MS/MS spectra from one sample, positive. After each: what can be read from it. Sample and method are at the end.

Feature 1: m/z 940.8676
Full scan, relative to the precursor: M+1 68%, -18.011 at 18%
653.5483 (4), 625.5177 (5), 593.5859 (19, C39H77O3+), 313.2473 (5), 203.1797 (4, C15H23+), 201.1632 (6, C15H21+), 145.1010 (5, C11H13+), 141.1637 (4, C10H21+), 135.1167 (5, C10H15+), 133.1012 (4, C10H13+), 127.1479 (6, C9H19+), 123.1168 (4, C9H15+), 121.1007 (6, C9H13+), 119.0855 (5, C9H11+), 113.1325 (9, C8H17+), 111.1169 (4, C8H15+), 109.1013 (6, C8H13+), 99.1168 (19, C7H15+), 97.1012 (9, C7H13+), 95.0854 (10, C7H11+), 85.1012 (77, C6H13+), 83.0855 (10, C6H11+), 81.0699 (10, C6H9+), 71.0856 (100, C5H11+), 69.0700 (8, C5H9+), 67.0545 (7, C5H7+), 57.0703 (90, C4H9+), 57.0339 (42, C3H5O+)
The ion is C61H114NO5+. Another ion of the same compound would help confirm this. Estimated probability 0.93. RT = 1522 s Energy setting: 27.5.

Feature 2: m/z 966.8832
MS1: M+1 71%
667.5987 (6), 651.5330 (6), 619.6011 (22, C41H79O3+), 313.2518 (8, C22H33O+), 201.1634 (5, C15H21+), 159.1165 (5, C12H15+), 135.1164 (6, C10H15+), 131.0857 (6, C10H11+), 127.1483 (5, C9H19+), 121.1012 (7, C9H13+), 113.1324 (9, C8H17+), 111.1169 (9, C8H15+), 109.1012 (8, C8H13+), 107.0856 (5, C8H11+), 102.1275 (7, C6H16N+), 99.1168 (16, C7H15+), 97.1011 (16, C7H13+), 95.0856 (13, C7H11+), 93.0699 (4, C7H9+), 85.1012 (73, C6H13+), 83.0855 (17, C6H11+), 81.0698 (11, C6H9+), 71.0856 (100, C5H11+), 69.0701 (12, C5H9+), 67.0543 (7, C5H7+), 57.0703 (83, C4H9+), 57.0339 (38, C3H5O+), 55.0546 (4, C4H7+)
The ion is C63H116NO5+. Another ion of the same compound would help confirm this. Estimated probability 0.95. RT = 1522 s Energy setting: 27.5.

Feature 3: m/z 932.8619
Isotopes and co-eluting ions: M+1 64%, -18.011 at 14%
659.5962 (13, C43H79O4+), 635.5942 (22, C41H79O4+), 634.5864 (7), 633.5807 (100, C41H77O4+), 631.5660 (71, C41H75O4+), 605.5494 (41, C39H73O4+), 603.5330 (65, C39H71O4+), 293.2829 (8, C20H37O+), 265.2519 (22, C18H33O+), 247.2416 (9, C18H31+), 163.1477 (8, C12H19+), 149.1318 (9, C11H17+), 137.1326 (15, C10H17+), 135.1167 (24, C10H15+), 125.1325 (7, C9H17+), 123.1168 (26, C9H15+), 121.1011 (25, C9H13+), 111.1168 (19, C8H15+), 109.1012 (49, C8H13+), 97.1011 (40, C7H13+), 95.0854 (62, C7H11+), 85.1011 (20, C6H13+), 83.0855 (39, C6H11+), 81.0699 (55, C6H9+), 71.0857 (30, C5H11+), 69.0700 (28, C5H9+), 67.0543 (22, C5H7+), 57.0702 (38, C4H9+)
Lipid: TG 56:2 (C59H110O6, [M+NH4]+). RT = 1518 s Energy setting: 27.5.

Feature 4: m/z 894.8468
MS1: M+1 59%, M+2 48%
649.6089 (11), 621.5801 (100, C40H77O4+), 607.5643 (32, C39H75O4+), 593.5499 (97, C38H73O4+), 579.5341 (44, C37H71O4+), 565.5206 (13, C36H69O4+), 551.5019 (39, C35H67O4+), 267.2687 (11, C18H35O+), 239.2368 (20, C16H31O+), 151.1483 (9, C11H19+), 137.1326 (19, C10H17+), 125.1325 (9, C9H17+), 123.1167 (31, C9H15+), 111.1169 (25, C8H15+), 109.1011 (53, C8H13+), 102.1277 (16), 99.1167 (8, C7H15+), 97.1011 (42, C7H13+), 95.0855 (65, C7H11+), 88.1122 (23), 85.1012 (62, C6H13+), 83.0855 (43, C6H11+), 81.0699 (51, C6H9+), 71.0856 (65, C5H11+), 69.0700 (24, C5H9+), 67.0544 (17, C5H7+), 57.0703 (71, C4H9+), 55.0546 (8, C4H7+)
The ion is C56H112NO6+. Estimated probability 1.00. RT = 1523 s Energy setting: 27.5.

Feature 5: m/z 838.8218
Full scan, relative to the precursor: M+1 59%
593.5805 (4), 579.5338 (8), 565.5560 (46, C37H73O3+), 551.5023 (14), 537.5259 (9, C35H69O3+), 264.2681 (3), 262.2528 (11, C18H32N+), 239.2367 (7, C16H31O+), 184.0734 (9), 169.1948 (3), 155.1792 (4, C11H23+), 141.1636 (5, C10H21+), 127.1482 (6, C9H19+), 123.1169 (5, C9H15+), 113.1324 (10, C8H17+), 111.1168 (3), 109.1012 (8, C8H13+), 102.1274 (2), 99.1168 (16, C7H15+), 97.1012 (5, C7H13+), 95.0855 (9, C7H11+), 85.1012 (78, C6H13+), 83.0855 (8, C6H11+), 81.0698 (5, C6H9+), 71.0856 (100, C5H11+), 69.0699 (5, C5H9+), 57.0703 (81, C4H9+), 57.0339 (42, C3H5O+)
Best ion formula, uncertain: C53H108NO5+. RT = 1527 s Energy setting: 27.5.

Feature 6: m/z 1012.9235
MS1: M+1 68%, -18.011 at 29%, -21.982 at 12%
715.6595 (52, C47H87O4+), 713.6437 (50, C47H85O4+), 687.6258 (35, C45H83O4+), 685.6122 (53, C45H81O4+), 657.5825 (36, C43H77O4+), 629.5493 (48, C41H73O4+), 601.5200 (36, C39H69O4+), 293.2832 (15, C20H37O+), 265.2521 (17, C18H33O+), 149.1325 (16, C11H17+), 137.1324 (20, C10H17+), 135.1168 (35, C10H15+), 123.1166 (38, C9H15+), 121.1011 (45, C9H13+), 111.1169 (26, C8H15+), 109.1012 (67, C8H13+), 102.1277 (55), 97.1011 (64, C7H13+), 95.0855 (100, C7H11+), 93.0699 (18, C7H9+), 88.1121 (61), 83.0855 (60, C6H11+), 81.0699 (83, C6H9+), 71.0855 (24, C5H11+), 69.0700 (47, C5H9+), 67.0544 (53, C5H7+), 57.0702 (29, C4H9+), 55.0547 (14, C4H7+)
The ion is C65H122NO6+. Estimated probability 0.99. RT = 1526 s Energy setting: 27.5.

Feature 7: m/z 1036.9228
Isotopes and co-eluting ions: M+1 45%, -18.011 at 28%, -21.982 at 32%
709.6065 (23), 687.6310 (58), 681.5728 (23), 653.5468 (22), 315.2690 (33, C22H35O+), 203.1786 (27, C15H23+), 135.1170 (33, C10H15+), 123.1165 (45, C9H15+), 121.1010 (47, C9H13+), 119.0853 (24, C9H11+), 111.1167 (24, C8H15+), 109.1012 (59, C8H13+), 107.0852 (30, C8H11+), 105.0697 (26, C8H9+), 102.1277 (42), 97.1011 (60, C7H13+), 95.0855 (100, C7H11+), 93.0697 (37, C7H9+), 91.0540 (27, C7H7+), 88.1120 (96), 85.1011 (22, C6H13+), 83.0854 (66, C6H11+), 81.0698 (97, C6H9+), 79.0540 (23, C6H7+), 71.0855 (30, C5H11+), 69.0700 (48, C5H9+), 67.0543 (53, C5H7+), 57.0703 (32, C4H9+)
The ion is C67H122NO6+. Estimated probability 0.96. RT = 1514 s Energy setting: 27.5.

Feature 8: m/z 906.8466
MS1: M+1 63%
633.5812 (11, C41H77O4+), 607.5651 (47, C39H75O4+), 605.5494 (100, C39H73O4+), 579.5345 (4, C37H71O4+), 577.5184 (7, C37H69O4+), 341.3035 (5, C21H41O3+), 267.2677 (9, C18H35O+), 265.2521 (11, C18H33O+), 165.1639 (3), 151.1483 (4, C11H19+), 149.1321 (3), 137.1324 (7, C10H17+), 135.1165 (8, C10H15+), 125.1323 (4), 123.1167 (10, C9H15+), 121.1011 (8, C9H13+), 111.1167 (12, C8H15+), 109.1011 (22, C8H13+), 99.1168 (3), 97.1011 (21, C7H13+), 95.0855 (31, C7H11+), 85.1012 (18, C6H13+), 83.0855 (20, C6H11+), 81.0699 (24, C6H9+), 71.0856 (25, C5H11+), 69.0699 (12, C5H9+), 67.0544 (9, C5H7+), 57.0702 (23, C4H9+)
Level 3: TG 54:1 | C57H108O6 | [M+NH4]+. Sum composition; the individual chains are not resolved. RT = 1512 s Energy setting: 27.5.

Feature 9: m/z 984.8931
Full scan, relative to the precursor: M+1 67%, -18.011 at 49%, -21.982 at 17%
687.6252 (68, C45H83O4+), 685.6120 (52, C45H81O4+), 659.6004 (27), 657.5815 (37, C43H77O4+), 629.5499 (24, C41H73O4+), 601.5198 (43, C39H69O4+), 599.5052 (18, C39H67O4+), 265.2523 (15, C18H33O+), 163.1478 (16, C12H19+), 149.1325 (20, C11H17+), 135.1168 (32, C10H15+), 123.1168 (36, C9H15+), 121.1010 (31, C9H13+), 111.1166 (23, C8H15+), 109.1011 (55, C8H13+), 107.0855 (21, C8H11+), 102.1277 (44), 97.1011 (45, C7H13+), 95.0855 (100, C7H11+), 93.0698 (18, C7H9+), 85.1012 (15, C6H13+), 83.0855 (58, C6H11+), 81.0699 (79, C6H9+), 71.0856 (28, C5H11+), 69.0700 (43, C5H9+), 67.0544 (42, C5H7+), 57.0703 (28, C4H9+), 55.0547 (14, C4H7+)
The ion is C63H118NO6+. Estimated probability 0.99. RT = 1515 s Energy setting: 27.5.

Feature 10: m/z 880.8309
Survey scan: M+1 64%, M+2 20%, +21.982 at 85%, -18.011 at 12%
608.5684 (50), 607.5649 (23, C39H75O4+), 581.5410 (4), 580.5373 (100), 579.5337 (53, C37H71O4+), 552.5038 (6), 551.5026 (4), 267.2674 (8, C18H35O+), 240.2397 (4), 239.2367 (11, C16H31O+), 151.1479 (4), 137.1325 (7, C10H17+), 123.1167 (12, C9H15+), 111.1168 (9, C8H15+), 110.1044 (4), 109.1012 (22, C8H13+), 99.1167 (5, C7H15+), 97.1011 (22, C7H13+), 96.0888 (5), 95.0855 (34, C7H11+), 86.1044 (4), 85.1012 (32, C6H13+), 83.0855 (21, C6H11+), 81.0699 (21, C6H9+), 71.0856 (37, C5H11+), 69.0701 (9, C5H9+), 67.0543 (8, C5H7+), 57.0703 (37, C4H9+)
Level 3: TG 52:0 | C55H106O6 | [M+NH4]+. RT = 1518 s Energy setting: 27.5.

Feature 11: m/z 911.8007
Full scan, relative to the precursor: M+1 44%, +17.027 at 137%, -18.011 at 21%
911.8016 (100, C57H108NaO6+ precursor), 655.5655 (9, C41H76NaO4+), 633.5812 (5), 629.5458 (16, C39H74NaO4+), 627.5317 (43, C39H72NaO4+), 610.5761 (6), 609.5654 (8), 608.5615 (8), 607.5627 (24, C37H76NaO4+), 605.5506 (34, C39H73O4+), 265.2523 (6, C18H33O+), 135.1166 (5, C10H15+), 123.1166 (7, C9H15+), 121.1012 (6, C9H13+), 111.1168 (7, C8H15+), 109.1011 (14, C8H13+), 99.1168 (5, C7H15+), 97.1011 (14, C7H13+), 95.0854 (18, C7H11+), 85.1011 (31, C6H13+), 83.0855 (15, C6H11+), 81.0698 (15, C6H9+), 72.0890 (5), 71.0856 (39, C5H11+), 69.0700 (10, C5H9+), 67.0544 (10, C5H7+), 57.0703 (36, C4H9+), 57.0338 (10, C3H5O+)
Best ion formula, uncertain: C57H108NaO6+. RT = 1511 s Energy setting: 27.5.

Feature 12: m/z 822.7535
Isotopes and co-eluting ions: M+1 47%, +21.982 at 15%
577.5200 (45, C37H69O4+), 566.5610 (4), 551.5018 (27, C35H67O4+), 549.4870 (100, C35H65O4+), 523.4726 (43, C33H63O4+), 265.2526 (5, C18H33O+), 239.2374 (22, C16H31O+), 211.2049 (9, C14H27O+), 149.1328 (5, C11H17+), 137.1328 (13, C10H17+), 135.1172 (8, C10H15+), 123.1169 (20, C9H15+), 121.1011 (5, C9H13+), 111.1168 (15, C8H15+), 109.1012 (32, C8H13+), 102.1277 (4, C6H16N+), 99.1168 (12, C7H15+), 97.1011 (23, C7H13+), 95.0855 (40, C7H11+), 85.1011 (67, C6H13+), 83.0855 (36, C6H11+), 81.0699 (24, C6H9+), 71.0856 (84, C5H11+), 69.0700 (24, C5H9+), 67.0545 (15, C5H7+), 58.0736 (5), 57.0703 (82, C4H9+), 57.0339 (22, C3H5O+)
Level 3: TG 48:1 | C51H96O6 | [M+NH4]+. Sum composition; the individual chains are not resolved. RT = 1531 s Energy setting: 27.5.

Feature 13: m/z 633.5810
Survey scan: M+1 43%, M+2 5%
633.5804 (100, C41H77O4+ precursor), 267.2677 (4, C18H35O+), 265.2522 (10, C18H33O+), 163.1477 (9, C12H19+), 149.1323 (12, C11H17+), 137.1323 (18, C10H17+), 135.1167 (26, C10H15+), 125.1325 (10, C9H17+), 123.1168 (28, C9H15+), 121.1012 (25, C9H13+), 111.1167 (28, C8H15+), 109.1011 (57, C8H13+), 107.0856 (7, C8H11+), 103.1310 (14), 102.1277 (92), 99.1168 (8, C7H15+), 97.1012 (64, C7H13+), 95.0855 (97, C7H11+), 93.0698 (10, C7H9+), 88.1120 (4), 85.1012 (47, C6H13+), 83.0855 (69, C6H11+), 81.0699 (68, C6H9+), 71.0856 (66, C5H11+), 69.0700 (51, C5H9+), 67.0544 (32, C5H7+), 57.0702 (68, C4H9+), 55.0545 (20, C4H7+)
The ion is C41H77O4+. Estimated probability 0.93. RT = 1513 s Energy setting: 27.5.

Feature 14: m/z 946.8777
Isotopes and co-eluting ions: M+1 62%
673.6120 (10, C44H81O4+), 649.6115 (10, C42H81O4+), 648.5971 (8), 647.5964 (100, C42H79O4+), 645.5828 (20, C42H77O4+), 631.5643 (9, C41H75O4+), 619.5649 (16, C40H75O4+), 605.5517 (10, C39H73O4+), 603.5333 (52, C39H71O4+), 577.5189 (10, C37H69O4+), 265.2521 (21, C18H33O+), 149.1323 (10, C11H17+), 135.1168 (18, C10H15+), 123.1169 (22, C9H15+), 121.1013 (17, C9H13+), 111.1168 (16, C8H15+), 109.1011 (37, C8H13+), 102.1276 (11), 97.1012 (35, C7H13+), 95.0855 (49, C7H11+), 88.1121 (46), 85.1011 (19, C6H13+), 83.0855 (36, C6H11+), 81.0699 (32, C6H9+), 71.0856 (27, C5H11+), 69.0700 (20, C5H9+), 67.0545 (20, C5H7+), 57.0703 (28, C4H9+)
The ion is C60H116NO6+. Estimated probability 0.99. RT = 1520 s Energy setting: 27.5.

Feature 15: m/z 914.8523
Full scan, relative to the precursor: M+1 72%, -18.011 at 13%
629.5508 (5, C41H73O4+), 601.5189 (21, C39H69O4+), 565.5555 (20, C37H73O3+), 341.3052 (4, C21H41O3+), 315.2674 (8, C22H35O+), 297.2567 (5, C22H33+), 265.2525 (4, C18H33O+), 203.1789 (7, C15H23+), 135.1164 (7, C10H15+), 133.1010 (5, C10H13+), 127.1484 (7, C9H19+), 123.1167 (10, C9H15+), 121.1011 (9, C9H13+), 113.1322 (10, C8H17+), 111.1166 (5, C8H15+), 109.1011 (11, C8H13+), 99.1166 (15, C7H15+), 97.1012 (12, C7H13+), 95.0855 (26, C7H11+), 93.0698 (4, C7H9+), 85.1012 (73, C6H13+), 83.0855 (13, C6H11+), 81.0699 (20, C6H9+), 71.0856 (100, C5H11+), 69.0700 (11, C5H9+), 67.0544 (12, C5H7+), 57.0703 (82, C4H9+), 57.0338 (41, C3H5O+)
The ion is C59H112NO5+. Another ion of the same compound would help confirm this. Estimated probability 0.98. RT = 1522 s Energy setting: 27.5.

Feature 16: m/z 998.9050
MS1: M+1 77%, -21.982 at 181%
701.6431 (27, C46H85O4+), 699.6309 (20, C46H83O4+), 673.6071 (6), 671.5952 (10, C44H79O4+), 629.5473 (15, C41H73O4+), 601.5182 (20, C39H69O4+), 265.2518 (6, C18H33O+), 163.1476 (7, C12H19+), 149.1323 (6, C11H17+), 137.1324 (7, C10H17+), 135.1168 (13, C10H15+), 123.1167 (12, C9H15+), 121.1008 (12, C9H13+), 111.1167 (10, C8H15+), 109.1012 (26, C8H13+), 107.0854 (9, C8H11+), 102.1277 (100), 97.1010 (23, C7H13+), 95.0855 (37, C7H11+), 88.1121 (29), 85.1012 (8, C6H13+), 83.0855 (25, C6H11+), 81.0699 (29, C6H9+), 71.0857 (8, C5H11+), 69.0700 (20, C5H9+), 67.0545 (18, C5H7+), 57.0702 (13, C4H9+), 55.0546 (7, C4H7+)
The ion is C64H120NO6+. Class: Glycerolipids. Estimated probability 0.99. RT = 1518 s Energy setting: 27.5.

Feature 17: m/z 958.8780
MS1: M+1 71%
661.6110 (19, C43H81O4+), 659.5966 (100, C43H79O4+), 657.5811 (17, C43H77O4+), 633.5812 (11, C41H77O4+), 631.5648 (67, C41H75O4+), 629.5466 (10), 603.5349 (54, C39H71O4+), 601.5220 (10), 321.3153 (9, C22H41O+), 293.2832 (14, C20H37O+), 265.2518 (27, C18H33O+), 247.2414 (9, C18H31+), 149.1320 (12, C11H17+), 137.1323 (11, C10H17+), 135.1167 (25, C10H15+), 123.1168 (21, C9H15+), 121.1010 (27, C9H13+), 111.1167 (22, C8H15+), 109.1012 (46, C8H13+), 97.1011 (38, C7H13+), 95.0855 (63, C7H11+), 85.1012 (14, C6H13+), 83.0855 (43, C6H11+), 81.0699 (48, C6H9+), 71.0856 (17, C5H11+), 69.0700 (33, C5H9+), 67.0544 (28, C5H7+), 57.0703 (24, C4H9+)
[M+NH4]+ of TG 58:3, C61H112O6 (rule-based lipid annotation). RT = 1511 s Energy setting: 27.5.

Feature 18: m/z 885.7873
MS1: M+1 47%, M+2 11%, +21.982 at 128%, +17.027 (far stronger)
885.7879 (100, C55H106NaO6+ precursor), 856.6016 (4), 629.5507 (26), 607.5629 (22), 601.5154 (56, C37H70NaO4+), 581.5391 (5), 579.5334 (49), 574.1552 (3), 267.2668 (5), 239.2364 (7, C16H31O+), 135.1168 (4, C10H15+), 123.1164 (11, C9H15+), 121.1015 (6, C9H13+), 113.1323 (4, C8H17+), 111.1167 (12, C8H15+), 109.1013 (21, C8H13+), 97.1011 (28, C7H13+), 95.0854 (34, C7H11+), 88.1120 (4), 86.9272 (3), 85.1012 (29, C6H13+), 83.0855 (23, C6H11+), 81.0698 (24, C6H9+), 71.0856 (44, C5H11+), 69.0700 (17, C5H9+), 67.0544 (13, C5H7+), 57.0703 (36, C4H9+), 57.0339 (5, C3H5O+)
Likely formula C55H106O6 ([M+Na]+, ion C55H106NaO6+). Class: Glycerolipids. Estimated probability 0.91. RT = 1516 s Energy setting: 27.5.

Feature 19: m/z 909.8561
635.5899 (19), 627.5288 (52, C36H71N2O6+), 625.5139 (36), 610.5735 (23), 609.5723 (34), 608.5634 (87, C38H74NO4+), 607.5585 (91), 606.5533 (52), 605.5479 (47, C34H73N2O6+), 603.5342 (25), 137.1324 (19, C10H17+), 135.1170 (30, C10H15+), 123.1172 (30, C9H15+), 121.1014 (27, C9H13+), 111.1168 (49, C8H15+), 109.1012 (67, C8H13+), 102.1278 (40, C6H16N+), 97.1012 (98, C7H13+), 96.0889 (20), 95.0855 (99, C7H11+), 85.1011 (67, C6H13+), 83.0855 (100, C6H11+), 81.0699 (76, C6H9+), 71.0856 (88, C5H11+), 69.0700 (67, C5H9+), 67.0544 (44, C5H7+), 57.0703 (95, C4H9+), 55.0547 (18, C4H7+)
The ion is C56H113N2O6+. Another ion of the same compound would help confirm this. Estimated probability 0.97. RT = 1523 s Energy setting: 27.5.

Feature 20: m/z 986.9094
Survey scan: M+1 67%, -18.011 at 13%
689.6471 (9), 687.6274 (100, C45H83O4+), 659.5966 (51, C43H79O4+), 631.5649 (38, C41H75O4+), 603.5338 (52, C39H71O4+), 349.3451 (10, C24H45O+), 293.2828 (12, C20H37O+), 265.2526 (28, C18H33O+), 247.2417 (11, C18H31+), 149.1326 (16, C11H17+), 137.1327 (11, C10H17+), 135.1168 (27, C10H15+), 123.1167 (21, C9H15+), 121.1012 (24, C9H13+), 111.1167 (24, C8H15+), 109.1012 (42, C8H13+), 102.1277 (43), 97.1012 (44, C7H13+), 95.0855 (60, C7H11+), 88.1120 (16), 85.1011 (13, C6H13+), 83.0855 (48, C6H11+), 81.0699 (47, C6H9+), 71.0856 (14, C5H11+), 69.0700 (35, C5H9+), 67.0544 (24, C5H7+), 57.0703 (21, C4H9+), 55.0547 (12, C4H7+)
The ion is C63H120NO6+. Estimated probability 1.00. RT = 1525 s Energy setting: 27.5.

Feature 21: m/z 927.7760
630.5532 (26), 629.5512 (42, C41H73O4+), 628.5378 (38), 627.5350 (20), 604.5349 (22, C41H73K+•), 603.5341 (19, C39H71O4+), 601.5149 (23), 265.2523 (29, C18H33O+), 203.1793 (19, C15H23+), 149.1324 (23, C11H17+), 135.1166 (41, C10H15+), 133.1013 (28, C10H13+), 123.1170 (30, C9H15+), 121.1010 (49, C9H13+), 119.0853 (29, C9H11+), 111.1168 (20, C8H15+), 109.1011 (57, C8H13+), 107.0857 (27, C8H11+), 97.1012 (41, C7H13+), 95.0855 (100, C7H11+), 93.0699 (24, C7H9+), 85.1012 (54, C6H13+), 83.0855 (56, C6H11+), 81.0699 (90, C6H9+), 71.0856 (68, C5H11+), 69.0700 (43, C5H9+), 67.0544 (51, C5H7+), 57.0703 (74, C4H9+)
Best ion formula, uncertain: C57H108KO6+. RT = 1513 s Energy setting: 27.5.

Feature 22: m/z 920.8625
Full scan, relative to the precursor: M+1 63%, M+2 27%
647.5950 (51, C42H79O4+), 633.5780 (14), 621.5811 (100, C40H77O4+), 619.5653 (90, C40H75O4+), 607.5654 (15, C39H75O4+), 605.5494 (67, C39H73O4+), 591.5374 (14), 577.5183 (52, C37H69O4+), 265.2518 (32, C18H33O+), 149.1320 (12, C11H17+), 137.1326 (15, C10H17+), 135.1169 (21, C10H15+), 123.1168 (29, C9H15+), 121.1011 (21, C9H13+), 111.1168 (30, C8H15+), 109.1011 (59, C8H13+), 97.1012 (54, C7H13+), 95.0855 (87, C7H11+), 88.1121 (44), 85.1011 (46, C6H13+), 83.0855 (54, C6H11+), 81.0699 (61, C6H9+), 71.0856 (60, C5H11+), 69.0700 (32, C5H9+), 67.0544 (30, C5H7+), 60.0809 (13), 57.0703 (60, C4H9+), 55.0547 (13, C4H7+)
The ion is C58H114NO6+. Estimated probability 0.99. RT = 1523 s Energy setting: 27.5.

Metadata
MS platform: Thermo Q Exactive Orbitrap
Run details: method: positive mode; run type: pooled QC; genotype: WT; chromatography: Reversed phase; Imtakt Cadenza CD-C18 (150 x 2.1mm, 3um); treatment: High Fat Diet
Project: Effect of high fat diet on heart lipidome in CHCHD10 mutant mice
